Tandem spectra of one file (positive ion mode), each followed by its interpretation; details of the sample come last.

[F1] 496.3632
496.364=10000 precursor,
184.073=1598,
104.107=1196,
236.150=762 C10H22NO5+,
144.102=480 C7H14NO2+,
100.113=426 C6H14N+,
93.070=382 C7H9+,
86.097=290,
81.071=250 C6H9+,
79.055=237 C6H7+
Identity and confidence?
Lipid: LDGTS 18:3 (C28H49NO6, [M+H]+). It comes off at 10.0 min.

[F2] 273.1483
115.039=10000 C5H7O3+,
171.102=9910 C9H15O3+,
133.101=6302,
273.150=5982 precursor,
171.117=5203 C13H15+,
255.174=5113,
213.127=4556 C15H17O+ loss of C2H4O2,
119.086=4009 C9H11+,
157.101=3968 C12H13+,
213.163=3590
Which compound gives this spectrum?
The ion is C17H21O3+. It comes off at 9.9 min.

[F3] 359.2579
93.070=10000 C7H9+,
91.055=9829 C7H7+,
81.071=9521 C6H9+,
359.259=9492 precursor,
79.055=9136 C6H7+,
131.086=8857 C10H11+,
105.070=8574 C8H9+,
95.086=8335 C7H11+,
119.086=7676 C9H11+,
145.101=7095
Best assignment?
The ion is C23H35O3+. It comes off at 9.9 min.

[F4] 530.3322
259.206=10000 C18H27O+,
241.195=9873 C18H25+,
161.133=9058 C12H17+,
175.148=7119 C13H19+,
119.086=5737 C9H11+,
147.117=5493 C11H15+,
133.101=5439,
105.070=4727 C8H9+,
171.117=4070 C13H15+,
159.117=3975 C12H15+
Identity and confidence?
Likely formula C27H44O9 ([M+NH4]+, ion C27H48NO9+). It comes off at 9.9 min.

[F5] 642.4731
642.475=10000 precursor,
184.074=5161 C9H12O4+•,
624.463=3938 C39H62NO5+ loss of H2O,
606.456=1323,
93.070=1116 C7H9+,
107.086=1102 C8H11+,
109.102=1098 C8H13+,
81.071=1038 C6H9+,
79.055=889 C6H7+,
121.102=868 C9H13+
Annotation?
The ion is best explained as C39H64NO6+. It comes off at 10.1 min.

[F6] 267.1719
98.985=10000 H4O4P+,
207.138=1247,
235.133=1214,
101.060=1045,
267.175=1009 precursor,
119.086=1000 C9H11+,
129.055=943,
133.101=647,
209.133=529,
81.071=519 C6H9+
Annotation?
Likely formula C12H27O4P ([M+H]+, ion C12H28O4P+). Class: Organic phosphoric acids and derivatives. It comes off at 10.2 min.
Possible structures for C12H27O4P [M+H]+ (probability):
- 30% Tributyl phosphate, CCCCOP(=O)(OCCCC)OCCCC
- 4% Triisobutyl phosphate, CC(C)COP(=O)(OCC(C)C)OCC(C)C
- 3% tritert-butyl phosphate, CC(C)(C)OP(=O)(OC(C)(C)C)OC(C)(C)C
- 63% other

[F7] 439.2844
95.050=10000 C6H7O+,
207.138=8818 C13H19O2+,
231.138=7524 C15H19O2+,
151.076=7007 C9H11O2+,
111.081=6367 C7H11O+,
407.259=5483 C27H35O3+ loss of CH4O,
123.081=5215 C8H11O+,
179.107=4714 C11H15O2+,
171.117=3645 C13H15+,
93.070=3584 C7H9+
Identity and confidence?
Best ion formula, uncertain: C28H39O4+. It comes off at 10.4 min.

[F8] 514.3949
89.060=10000 C4H9O2+,
104.107=9136,
133.086=5098,
132.102=2334,
85.102=1990 C6H13+,
112.113=1713,
434.327=1479,
177.112=1445 C8H17O4+,
497.371=980 C25H53O9+ loss of NH3,
371.229=818 C16H35O9+
Best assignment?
The ion is C25H56NO9+. Class: Organooxygen compounds. It comes off at 10.0 min.

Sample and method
Source given for the study: environmental samples
Acquired on: Q Exactive
Preparation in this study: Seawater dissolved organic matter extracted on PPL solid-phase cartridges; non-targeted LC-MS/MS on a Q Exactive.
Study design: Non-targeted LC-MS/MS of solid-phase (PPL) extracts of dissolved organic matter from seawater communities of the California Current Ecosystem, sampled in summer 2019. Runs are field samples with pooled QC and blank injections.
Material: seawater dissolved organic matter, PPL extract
Extract: PPL solid-phase extraction
Setting: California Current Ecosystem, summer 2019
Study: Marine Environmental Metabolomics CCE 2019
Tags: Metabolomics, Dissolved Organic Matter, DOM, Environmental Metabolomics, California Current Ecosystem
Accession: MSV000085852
